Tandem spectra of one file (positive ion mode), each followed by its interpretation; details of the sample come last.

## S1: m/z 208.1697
(91.0547, 100) = C7H7+
(208.1693, 74) = precursor
(116.1072, 16) = C6H14NO+ (C7H8 lost)
(100.1125, 7) = C6H14N+
(136.1122, 7) = C9H14N+ (C4H8O lost)
(184.9689, 6)
(190.0852, 5)
(203.9394, 4)
(73.0652, 4) = C4H9O+
(162.0908, 3)
Call: Composition C13H22NO+; not identified further. Retention time: 85 s.
Possible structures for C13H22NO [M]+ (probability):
  C[N+](C)(CCCCO)Cc1ccccc1 (in silico) 14%
  CCC(O)C[N+](C)(C)Cc1ccccc1 (in silico) 8%
  not listed 78%

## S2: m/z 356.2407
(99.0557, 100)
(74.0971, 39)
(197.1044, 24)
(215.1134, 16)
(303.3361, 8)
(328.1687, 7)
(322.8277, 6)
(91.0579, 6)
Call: Unassigned. Retention time: 87 s.

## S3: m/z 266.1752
(91.0547, 100) = C7H7+
(266.1754, 79) = precursor
(71.0498, 26) = C4H7O+
(174.1131, 11) = C8H16NO3+ (C7H8 lost)
(136.1122, 9) = C9H14N+
(58.0658, 7) = C3H8N+
(131.0705, 7) = C6H11O3+
(156.1016, 3)
(96.0451, 3)
(111.0439, 3)
Call: Composition C15H24NO3+; not identified further. Retention time: 89 s.
Possible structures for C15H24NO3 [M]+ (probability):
  C[N+](C)(CCCC(O)CC(=O)O)Cc1ccccc1 (in silico) 17%
  not listed 83%

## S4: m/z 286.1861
(101.0602, 100) = C5H9O2+
(57.0342, 51) = C3H5O+
(74.0970, 29)
(163.0966, 15)
(269.1586, 14)
(145.0861, 12) = C7H13O3+
(89.0602, 12) = C4H9O2+
(59.0498, 11) = C3H7O+
(72.0817, 9)
(223.8989, 7)
Call: Composition C11H28NO7+; not identified further. Likely class: Glycerolipids. Retention time: 91 s.

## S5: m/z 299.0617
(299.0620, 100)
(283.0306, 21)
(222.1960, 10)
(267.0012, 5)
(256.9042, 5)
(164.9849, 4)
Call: Unassigned. Retention time: 92 s.

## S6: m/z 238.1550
(88.0762, 100) = C4H10NO+
(70.0658, 22) = C4H8N+
(238.1515, 14)
(74.0970, 5) = C4H12N+
(221.8147, 4)
(178.0874, 3)
(122.0598, 3)
(113.1406, 3)
(166.0869, 2)
(172.8763, 2)
Call: Composition C12H20N3O2+; not identified further. Retention time: 92 s.

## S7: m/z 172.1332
(154.1226, 100) = C9H16NO+ (H2O lost)
(137.0962, 52) = C9H13O+ (H2O + NH3 lost)
(172.1331, 38) = precursor
(148.9770, 12)
(119.0858, 11) = C9H11+ (2 H2O + NH3 lost)
(55.0186, 11) = C3H3O+
(95.0860, 10) = C7H11+ (C2H7NO2 lost)
(128.0457, 7)
(109.1015, 6) = C8H13+ (CH5NO2 lost)
(155.1064, 5) = C9H15O2+ (NH3 lost)
Call: Level 2: gabapentin | C9H17NO2 | [M+H]+ | C(N)C1(CC(=O)O)CCCCC1 No standard was run, so an isomer is possible. Retention time: 94 s.

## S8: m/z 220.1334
(91.0547, 100) = C7H7+
(220.1333, 91) = precursor
(202.1225, 9) = C13H16NO+ (H2O lost)
(174.1281, 5) = C12H16N+ (CH2O2 lost)
(128.0703, 4) = C6H10NO2+ (C7H8 lost)
(202.1430, 3)
(202.0861, 3)
(174.0909, 3)
(81.0340, 3)
(205.1596, 3)
Call: Composition C13H18NO2+; not identified further. Retention time: 97 s.

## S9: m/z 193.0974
(134.0601, 100) = C8H8NO+ (C2H5NO lost)
(162.0549, 64) = C9H8NO2+ (CH5N lost)
(193.0974, 49) = precursor
(175.0154, 8)
(148.0757, 6) = C9H10NO+ (CH3NO lost)
(98.0601, 5) = C5H8NO+ (C5H5NO lost)
(55.0185, 5) = C3H3O+
(136.0759, 4) = C8H10NO+ (C2H3NO lost)
(133.1010, 3)
(147.1158, 3)
Call: Likely formula C10H12N2O2 ([M+H]+, ion C10H13N2O2+). Retention time: 99 s.

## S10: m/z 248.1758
(99.0921, 100) = C5H11N2+
(58.0658, 9) = C3H8N+
(56.0502, 8) = C3H6N+
(70.0656, 6) = C4H8N+
(93.0574, 4)
(184.0426, 3)
(91.0215, 3)
(120.0443, 2)
(230.1172, 2)
Call: Likely formula C14H21N3O ([M+H]+, ion C14H22N3O+). Retention time: 107 s.
Possible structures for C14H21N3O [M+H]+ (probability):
  N-(2,6-dimethylphenyl)-2-piperazin-1-ylacetamide, Cc1cccc(C)c1NC(=O)CN1CCNCC1 49%
  not listed 51%

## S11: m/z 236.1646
(91.0547, 100) = C7H7+
(236.1645, 54) = precursor
(144.1019, 24) = C7H14NO2+ (C7H8 lost)
(101.0601, 8) = C5H9O2+
(58.0657, 3)
(136.1120, 3)
Call: Likely formula C14H22NO2 ([M]+, ion C14H22NO2+). Retention time: 107 s.
Possible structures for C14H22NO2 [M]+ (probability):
  C[N+](C)(CCCCC(=O)O)Cc1ccccc1 (in silico) 17%
  not listed 83%

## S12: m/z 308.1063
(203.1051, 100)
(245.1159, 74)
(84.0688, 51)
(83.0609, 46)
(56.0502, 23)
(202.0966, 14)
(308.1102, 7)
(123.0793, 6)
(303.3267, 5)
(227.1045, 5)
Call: No confident match or formula. Retention time: 107 s.

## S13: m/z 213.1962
(137.1325, 100) = C10H17+ (C2H8N2O lost)
(213.1956, 99) = precursor
(196.1695, 64) = C12H22NO+ (NH3 lost)
(60.0451, 33) = C2H6NO+
(135.1170, 24) = C10H15+ (C2H10N2O lost)
(95.0860, 20) = C7H11+
(177.1022, 20)
(81.0704, 19) = C6H9+
(72.0448, 13) = C3H6NO+
(195.1139, 12)
Call: Composition C12H25N2O+; not identified further. Retention time: 107 s.

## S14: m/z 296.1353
(164.0931, 100) = C7H10N5+
(281.1079, 30)
(296.1321, 28) = precursor
(88.0761, 18) = C4H10NO+
(181.0681, 10)
(128.1073, 3)
(166.0446, 3)
(70.0657, 3)
(57.0341, 2)
(135.0802, 2)
Call: Likely formula C12H17N5O4 ([M+H]+, ion C12H18N5O4+). Retention time: 108 s.
Possible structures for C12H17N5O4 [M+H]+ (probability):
  N6,N6-Dimethyladenosine, CN(C)c1ncnc2c1ncn2C1OC(CO)C(O)C1O 20%
  n6-ethyladenosine, CCNc1ncnc2c1ncn2C1OC(CO)C(O)C1O 7%
  not listed 73%

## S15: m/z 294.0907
(231.1003, 100) = C12H13N3O2+•
(84.0687, 89)
(83.0609, 84) = C4H7N2+
(203.1050, 41) = C11H13N3O+•
(202.0966, 16)
(56.0500, 14) = C3H6N+
(74.0969, 7)
(258.1208, 6)
(276.1202, 5)
(58.0656, 5) = C3H8N+
Call: Likely formula C13H15N3O3S ([M+H]+, ion C13H16N3O3S+). Retention time: 109 s.

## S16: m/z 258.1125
(258.1122, 100) = precursor
(137.0596, 23) = C8H9O2+
(108.0446, 16) = C6H6NO+
(243.0894, 9) = C14H13NO3+•
(126.0551, 4) = C6H8NO2+
(122.0601, 3) = C7H8NO+
(224.1352, 2)
(206.8495, 2)
(151.0611, 1)
Call: Likely formula C15H15NO3 ([M+H]+, ion C15H16NO3+). Retention time: 110 s.

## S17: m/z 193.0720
(193.0719, 100) = precursor
(152.0454, 18) = C6H6N3O2+ (C2H3N lost)
(180.0403, 15)
(175.0614, 8) = C8H7N4O+ (H2O lost)
(87.0446, 1) = C4H7O2+
(175.0155, 1)
(134.0354, 1)
(123.0917, 1)
Call: Composition C8H9N4O2+; not identified further. Retention time: 117 s.

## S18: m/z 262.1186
(244.1082, 100) = C13H14N3O2+ (H2O lost)
(220.1083, 59) = C11H14N3O2+ (C2H2O lost)
(120.0447, 43) = C7H6NO+
(83.0609, 38) = C4H7N2+
(99.0557, 28) = C4H7N2O+
(262.1165, 22) = precursor
(56.0501, 17) = C3H6N+
(104.0500, 14) = C7H6N+
(127.0505, 13) = C5H7N2O2+
(175.0861, 8) = C10H11N2O+ (C3H5NO2 lost)
Call: Likely formula C13H15N3O3 ([M+H]+, ion C13H16N3O3+). Retention time: 119 s.
Possible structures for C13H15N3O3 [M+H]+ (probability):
  CC(=O)Nc1c(C)n(C)n(-c2cccc(O)c2)c1=O (in silico) 12%
  CC(=O)Nc1c(C)n(C)n(-c2ccccc2O)c1=O (in silico) 5%
  not listed 83%

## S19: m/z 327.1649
(89.0602, 100) = C4H9O2+
(103.0393, 76) = C4H7O3+
(57.0342, 42) = C3H5O+
(101.0599, 34) = C5H9O2+
(221.1227, 31)
(99.0444, 21) = C5H7O2+
(145.0860, 19) = C7H13O3+
(327.1668, 18) = precursor
(87.0444, 17) = C4H7O2+
(220.1193, 16)
Call: Likely formula C13H26O9 ([M+H]+, ion C13H27O9+). Retention time: 122 s.

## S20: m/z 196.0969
(196.0968, 100) = precursor
(178.0856, 35) = C10H12NO2+ (H2O lost)
(150.0909, 20) = C9H12NO+ (CH2O2 lost)
(137.1325, 16)
(152.0709, 15) = C8H10NO2+ (C2H4O lost)
(124.0759, 15) = C7H10NO+ (C3H4O2 lost)
(168.1018, 11) = C9H14NO2+ (CO lost)
(172.9928, 10)
(136.0760, 10) = C8H10NO+ (C2H4O2 lost)
(81.0707, 9) = C6H9+
Call: Composition C10H14NO3+; not identified further. Retention time: 124 s.

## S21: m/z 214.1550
(214.1559, 100) = precursor
(140.0708, 22) = C7H10NO2+ (C3H10N2 lost)
(154.1333, 15) = C8H16N3+ (C2H4O2 lost)
(138.1353, 9)
(136.0754, 8) = C8H10NO+ (C2H10N2O lost)
(72.0561, 8)
(95.0858, 8) = C7H11+
(196.0962, 8)
(122.0597, 7) = C7H8NO+ (C3H12N2O lost)
(57.0705, 6) = C4H9+
Call: Composition C10H20N3O2+; not identified further. Another ion of the same compound would help confirm this. Retention time: 124 s.

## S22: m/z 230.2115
(127.1118, 100) = C8H15O+
(85.0653, 15) = C5H9O+
(230.2115, 14) = precursor
(57.0705, 9) = C4H9+
(104.1072, 7) = C5H14NO+
(71.0497, 7) = C4H7O+
(218.9341, 4)
(150.0912, 2)
Call: Composition C13H28NO2+; not identified further. Retention time: 126 s.

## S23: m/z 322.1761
(181.0972, 100) = C9H13N2O2+
(138.0917, 40) = C8H12NO+
(168.0659, 26) = C8H10NO3+
(185.0924, 19) = C8H13N2O3+
(163.0870, 17) = C9H11N2O+
(221.0535, 14)
(217.1214, 13) = C12H15N3O+•
(299.0621, 12)
(108.0444, 12) = C6H6NO+
(74.0970, 10) = C4H12N+
Call: C16H24N3O4+ fits the precursor and fragments; [M+H]+ of C16H23N3O4. Structure not assigned. Retention time: 128 s.

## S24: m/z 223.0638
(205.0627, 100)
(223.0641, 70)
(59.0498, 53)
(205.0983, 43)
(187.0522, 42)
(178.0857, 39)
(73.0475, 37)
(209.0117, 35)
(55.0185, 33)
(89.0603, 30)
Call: Unassigned. Retention time: 129 s.

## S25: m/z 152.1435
(135.1169, 100) = C10H15+ (NH3 lost)
(152.1434, 36) = precursor
(104.0168, 13)
(76.0222, 6)
(72.0451, 2)
(134.0600, 2)
Call: Composition C10H18N+; not identified further. Retention time: 133 s.

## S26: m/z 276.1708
(127.0868, 100) = C6H11N2O+
(99.0921, 37) = C5H11N2+
(248.1751, 15) = C14H22N3O+ (CO lost)
(70.0656, 9) = C4H8N+
(258.1134, 9)
(163.1228, 9) = C10H15N2+
(74.0971, 7) = C4H12N+
(259.1433, 6)
(226.8928, 4)
(56.0505, 4) = C3H6N+
Call: Likely formula C15H21N3O2 ([M+H]+, ion C15H22N3O2+). Retention time: 134 s.

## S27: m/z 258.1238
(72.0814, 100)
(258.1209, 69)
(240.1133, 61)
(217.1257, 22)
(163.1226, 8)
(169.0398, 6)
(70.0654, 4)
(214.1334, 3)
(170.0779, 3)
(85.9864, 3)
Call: Unassigned. Retention time: 135 s.

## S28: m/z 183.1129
(124.0758, 100) = C7H10NO+ (C2H5NO lost)
(99.0444, 42) = C5H7O2+ (C4H8N2 lost)
(166.0862, 34) = C9H12NO2+ (NH3 lost)
(183.1153, 23)
(138.0916, 13) = C8H12NO+ (CH3NO lost)
(123.0806, 13) = C8H11O+ (CH4N2O lost)
(125.0600, 13) = C7H9O2+ (C2H6N2 lost)
(113.9640, 12)
(95.0860, 11) = C7H11+ (C2H4N2O2 lost)
(165.0892, 10)
Call: Composition C9H15N2O2+; not identified further. Retention time: 136 s.

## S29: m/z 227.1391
(227.1403, 100) = precursor
(191.1183, 85) = C11H15N2O+ (2 H2O lost)
(149.1075, 69) = C9H13N2+ (C2H6O3 lost)
(209.1290, 55) = C11H17N2O2+ (H2O lost)
(163.1231, 47) = C10H15N2+ (CH2O2 + H2O lost)
(100.1125, 44) = C6H14N+
(137.1076, 28) = C8H13N2+ (C3H6O3 lost)
(209.1653, 11)
(139.0733, 11)
(220.8717, 9)
Call: Likely formula C11H18N2O3 ([M+H]+, ion C11H19N2O3+). Retention time: 136 s.

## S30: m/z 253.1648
(89.0602, 100) = C4H9O2+
(253.1614, 32)
(99.0556, 32)
(59.0499, 22) = C3H7O+
(133.0859, 16) = C6H13O3+
(87.0444, 8) = C4H7O2+
(56.0503, 6)
(74.0608, 6)
(197.1165, 6)
(176.0792, 5)
Call: Likely formula C11H24O6 ([M+H]+, ion C11H25O6+). Retention time: 137 s.
Possible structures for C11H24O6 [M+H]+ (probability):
  2,5,8,11,14-Pentaoxahexadecan-16-ol, COCCOCCOCCOCCOCCO 6%
  OCCCOCCOCCOCCOCCO (in silico) 4%
  not listed 90%

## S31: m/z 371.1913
(89.0602, 100) = C4H9O2+
(103.0394, 77) = C4H7O3+
(101.0603, 45) = C5H9O2+
(57.0342, 33) = C3H5O+
(91.0578, 22)
(145.0865, 20) = C7H13O3+
(87.0446, 19) = C4H7O2+
(99.0444, 18) = C5H7O2+
(285.0110, 16)
(133.0865, 16) = C6H13O3+
Call: Likely formula C15H30O10 ([M+H]+, ion C15H31O10+). Retention time: 139 s.

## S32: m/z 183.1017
(99.0445, 100) = C5H7O2+ (C5H8O lost)
(124.0759, 64)
(123.0807, 34) = C8H11O+ (C2H4O2 lost)
(125.0599, 34) = C7H9O2+ (C3H6O lost)
(137.0963, 27) = C9H13O+ (CH2O2 lost)
(183.0992, 25)
(165.0908, 24) = C10H13O2+ (H2O lost)
(95.0861, 23) = C7H11+ (C3H4O3 lost)
(155.1065, 18) = C9H15O2+ (CO lost)
(166.0865, 18)
Call: Composition C10H15O3+; not identified further. Retention time: 140 s.

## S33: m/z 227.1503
(167.1179, 100) = C9H15N2O+ (CH4N2O lost)
(141.1387, 28) = C8H17N2+ (C2H2N2O2 lost)
(184.1443, 24) = C9H18N3O+ (HNCO lost)
(114.1280, 24) = C7H16N+
(72.0813, 22) = C4H10N+
(152.0942, 12) = C8H12N2O+•
(97.1016, 11) = C7H13+
(124.1125, 9) = C8H14N+
(70.0656, 8) = C4H8N+
(98.0602, 5) = C5H8NO+
Call: Likely formula C10H18N4O2 ([M+H]+, ion C10H19N4O2+). Retention time: 141 s.

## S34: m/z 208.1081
(208.1097, 100) = precursor
(190.0980, 78) = C10H12N3O+ (H2O lost)
(123.0551, 11) = C6H7N2O+ (C4H7NO lost)
(122.0714, 9) = C6H8N3+ (C4H6O2 lost)
(98.0602, 6) = C5H8NO+
(172.0866, 5) = C10H10N3+ (2 H2O lost)
(86.0604, 4) = C4H8NO+
(162.0904, 4)
(111.0558, 4) = C5H7N2O+ (C5H7NO lost)
(184.9690, 4)
Call: Composition C10H14N3O2+; not identified further. Retention time: 143 s.

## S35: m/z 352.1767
(113.1076, 100) = C6H13N2+
(70.0657, 37) = C4H8N+
(352.1800, 12) = precursor
(252.0756, 7)
(98.0838, 3)
(74.0967, 3)
(303.3380, 3)
(224.0816, 2) = C13H10N3O+
Call: [M+H]+, C19H21N5O2, N1(CC(=O)N2c3ccccc3C(=O)Nc3cccnc32)CCN(C)CC1, pirenzepine [level 2]. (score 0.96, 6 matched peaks). Retention time: 143 s.

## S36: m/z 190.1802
(142.1591, 100) = C9H20N+ (CH4O2 lost)
(190.1801, 89) = precursor
(130.1227, 18) = C7H16NO+ (C3H8O lost)
(74.0607, 7) = C3H8NO+
(100.1125, 6) = C6H14N+ (C4H10O2 lost)
(172.1696, 5) = C10H22NO+ (H2O lost)
(88.0762, 5) = C4H10NO+
(134.1176, 4) = C6H16NO2+ (C4H8 lost)
(56.0502, 4) = C3H6N+
(116.1072, 4)
Call: Likely formula C10H23NO2 ([M+H]+, ion C10H24NO2+). Retention time: 144 s.
Possible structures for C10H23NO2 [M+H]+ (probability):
  N-butyl-N-(2-hydroxyethyl)butan-1-amine oxide, CCCC[N+]([O-])(CCO)CCCC (in silico) 8%
  2-(dibutylamino)ethane-1,1-diol, CCCCN(CCCC)CC(O)O 4%
  not listed 88%

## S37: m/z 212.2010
(212.2008, 100) = precursor
(112.1124, 28) = C7H14N+
(130.1228, 25) = C7H16NO+ (C6H10 lost)
(83.0861, 7) = C6H11+
(55.0549, 3) = C4H7+
(81.0705, 3) = C6H9+
(114.1279, 3) = C7H16N+ (C6H10O lost)
(194.1179, 2)
(170.1035, 2)
(70.0657, 2) = C4H8N+
Call: Likely formula C13H25NO ([M+H]+, ion C13H26NO+). Retention time: 144 s.
Possible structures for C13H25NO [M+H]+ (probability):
  N-cyclohexyl-N-methylcyclohexanamine oxide, C[N+]([O-])(C1CCCCC1)C1CCCCC1 (in silico) 9%
  2-[cyclohexyl(methyl)amino]cyclohexan-1-ol, CN(C1CCCCC1)C1CCCCC1O 7%
  not listed 84%

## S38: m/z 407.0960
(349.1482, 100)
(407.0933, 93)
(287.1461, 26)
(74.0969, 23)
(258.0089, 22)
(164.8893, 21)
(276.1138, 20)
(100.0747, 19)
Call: No confident match or formula. Retention time: 145 s.

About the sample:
Source given for the study: environmental samples
Instrument: Q Exactive HF
Preparation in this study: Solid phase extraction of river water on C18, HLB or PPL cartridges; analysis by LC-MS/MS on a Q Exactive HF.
Sample metadata: material: river water dissolved organic matter; extract: PPL solid phase extraction
Study: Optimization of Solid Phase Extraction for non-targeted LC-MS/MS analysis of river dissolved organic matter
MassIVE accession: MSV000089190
